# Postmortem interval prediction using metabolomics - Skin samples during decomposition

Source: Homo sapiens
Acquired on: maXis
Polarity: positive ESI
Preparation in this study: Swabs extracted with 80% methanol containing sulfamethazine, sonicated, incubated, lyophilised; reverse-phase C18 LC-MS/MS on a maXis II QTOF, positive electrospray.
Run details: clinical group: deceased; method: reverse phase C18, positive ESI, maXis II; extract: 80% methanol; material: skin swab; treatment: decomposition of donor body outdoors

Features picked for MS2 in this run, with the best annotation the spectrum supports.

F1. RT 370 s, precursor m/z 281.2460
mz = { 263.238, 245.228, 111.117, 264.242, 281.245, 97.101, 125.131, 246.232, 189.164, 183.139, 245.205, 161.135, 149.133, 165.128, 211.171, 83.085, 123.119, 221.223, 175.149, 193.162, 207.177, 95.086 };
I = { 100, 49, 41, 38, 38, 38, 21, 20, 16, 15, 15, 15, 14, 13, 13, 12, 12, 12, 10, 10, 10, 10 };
Main product ions: 263.238 C18H31O+, 245.228 C18H29+, 111.117 C8H15+, 97.101 C7H13+. The ion is C18H33O2+. Class: Fatty Acyls.

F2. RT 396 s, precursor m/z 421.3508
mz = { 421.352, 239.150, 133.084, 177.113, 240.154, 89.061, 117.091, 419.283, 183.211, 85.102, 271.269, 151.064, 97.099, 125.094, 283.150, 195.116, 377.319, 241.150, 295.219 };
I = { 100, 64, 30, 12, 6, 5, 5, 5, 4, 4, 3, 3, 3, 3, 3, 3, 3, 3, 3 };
Likely formula C23H48O6 ([M+H]+, ion C23H49O6+). Class: Organooxygen compounds.
Ranked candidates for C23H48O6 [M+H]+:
2-[2-[2-[2-(2-tridecoxyethoxy)ethoxy]ethoxy]ethoxy]ethanol, CCCCCCCCCCCCCOCCOCCOCCOCCOCCO: 0.46
CC(C)CC(C)CC(C)CC(C)COCCOCCOCCOCCOCCO: 0.04
CC(C)CC(C)CCCC(C)CCOCCOCCOCCOCCOCCO: 0.03
something else: 0.47

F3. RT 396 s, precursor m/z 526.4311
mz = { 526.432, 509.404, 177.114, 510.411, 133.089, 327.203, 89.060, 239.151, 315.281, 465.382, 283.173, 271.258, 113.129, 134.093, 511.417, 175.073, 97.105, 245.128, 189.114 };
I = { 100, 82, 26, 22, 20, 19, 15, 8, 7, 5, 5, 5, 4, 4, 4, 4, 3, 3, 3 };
The ion is C27H60NO8+. Class: Organooxygen compounds.

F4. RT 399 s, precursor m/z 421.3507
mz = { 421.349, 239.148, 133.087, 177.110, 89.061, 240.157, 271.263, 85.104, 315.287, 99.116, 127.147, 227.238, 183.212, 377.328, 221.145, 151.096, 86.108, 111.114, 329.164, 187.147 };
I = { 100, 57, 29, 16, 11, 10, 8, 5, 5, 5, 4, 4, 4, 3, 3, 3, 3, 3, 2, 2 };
Fragment formulas: 239.148 C10H23O6+, 183.212 C13H27+, 151.096 C6H15O4+, 127.147 C9H19+, 99.116 C7H15+. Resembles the [M+H]+ spectrum of Laureth-5 (CCCCCCCCCCCCOCCOCCOCCOCCOCCO, m/z 407.3367); the precursor differs by +CH2. Ion C23H49O6+, neutral C23H48O6. The formula is firmer than the structure.

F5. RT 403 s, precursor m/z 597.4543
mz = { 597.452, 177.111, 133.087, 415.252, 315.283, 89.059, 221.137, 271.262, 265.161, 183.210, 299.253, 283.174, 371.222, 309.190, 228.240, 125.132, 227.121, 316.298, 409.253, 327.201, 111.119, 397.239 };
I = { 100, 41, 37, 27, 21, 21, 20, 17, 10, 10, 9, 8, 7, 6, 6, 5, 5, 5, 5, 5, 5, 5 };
Peaks explained: 415.252 C18H39O10+, 177.111 C8H17O4+, 133.087 C6H13O3+. Likely formula C31H64O10 ([M+H]+, ion C31H65O10+).
Ranked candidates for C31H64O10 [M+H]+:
CCCCCCCCCCCCCOCCOCCOCCOCCOCCOCCOCCOCCOCCO: 0.16
CC(C)CCCCCCCCCCOCCOCCOCCOCCOCCOCCOCCOCCOCCO: 0.05
something else: 0.79

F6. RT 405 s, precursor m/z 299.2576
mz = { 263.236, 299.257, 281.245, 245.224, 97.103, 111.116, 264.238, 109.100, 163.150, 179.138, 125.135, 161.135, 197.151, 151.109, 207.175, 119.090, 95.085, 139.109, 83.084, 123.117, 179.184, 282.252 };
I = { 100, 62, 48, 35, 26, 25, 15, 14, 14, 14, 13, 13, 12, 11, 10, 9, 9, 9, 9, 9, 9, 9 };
The ion is C18H35O3+. Class: Fatty Acyls.

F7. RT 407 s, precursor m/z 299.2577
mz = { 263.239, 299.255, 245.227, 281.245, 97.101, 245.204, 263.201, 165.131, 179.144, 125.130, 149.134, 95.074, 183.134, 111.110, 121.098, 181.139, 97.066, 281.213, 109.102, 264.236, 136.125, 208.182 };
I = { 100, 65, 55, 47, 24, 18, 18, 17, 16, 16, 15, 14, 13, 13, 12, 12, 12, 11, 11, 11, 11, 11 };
The ion is C18H35O3+.
Ranked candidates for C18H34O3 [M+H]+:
FA 18:1+1O, CCCCCCCCC1OC1CCCCCCCC(=O)O: 0.24
something else: 0.76

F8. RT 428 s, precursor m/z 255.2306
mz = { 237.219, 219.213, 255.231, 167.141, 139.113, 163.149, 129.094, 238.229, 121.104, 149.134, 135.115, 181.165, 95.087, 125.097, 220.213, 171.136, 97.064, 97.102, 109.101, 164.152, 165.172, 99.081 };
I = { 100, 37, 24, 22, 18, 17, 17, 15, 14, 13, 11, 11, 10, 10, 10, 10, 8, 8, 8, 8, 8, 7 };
The ion is C16H31O2+.

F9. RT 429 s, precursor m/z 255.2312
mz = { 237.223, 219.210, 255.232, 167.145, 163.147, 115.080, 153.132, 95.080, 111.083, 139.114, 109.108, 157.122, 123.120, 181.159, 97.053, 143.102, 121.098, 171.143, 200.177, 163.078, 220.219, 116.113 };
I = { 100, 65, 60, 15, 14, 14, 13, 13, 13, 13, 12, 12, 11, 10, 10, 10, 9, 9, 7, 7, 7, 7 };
Fragment formulas: 237.223 C16H29O+, 219.210 C16H27+, 181.159 C12H21O+, 157.122 C9H17O2+. The ion is C16H31O2+. Class: Lactones.
Ranked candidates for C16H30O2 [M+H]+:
5-Dodecyldihydro-2(3H)-furanone, CCCCCCCCCCCCC1CCC(=O)O1: 0.10
something else: 0.90

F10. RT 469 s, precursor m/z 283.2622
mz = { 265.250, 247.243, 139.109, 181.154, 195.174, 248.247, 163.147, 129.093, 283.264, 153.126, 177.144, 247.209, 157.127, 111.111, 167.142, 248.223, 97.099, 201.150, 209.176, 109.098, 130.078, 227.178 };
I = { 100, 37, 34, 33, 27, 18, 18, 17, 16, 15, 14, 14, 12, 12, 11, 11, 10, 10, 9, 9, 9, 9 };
The ion is C18H35O2+.
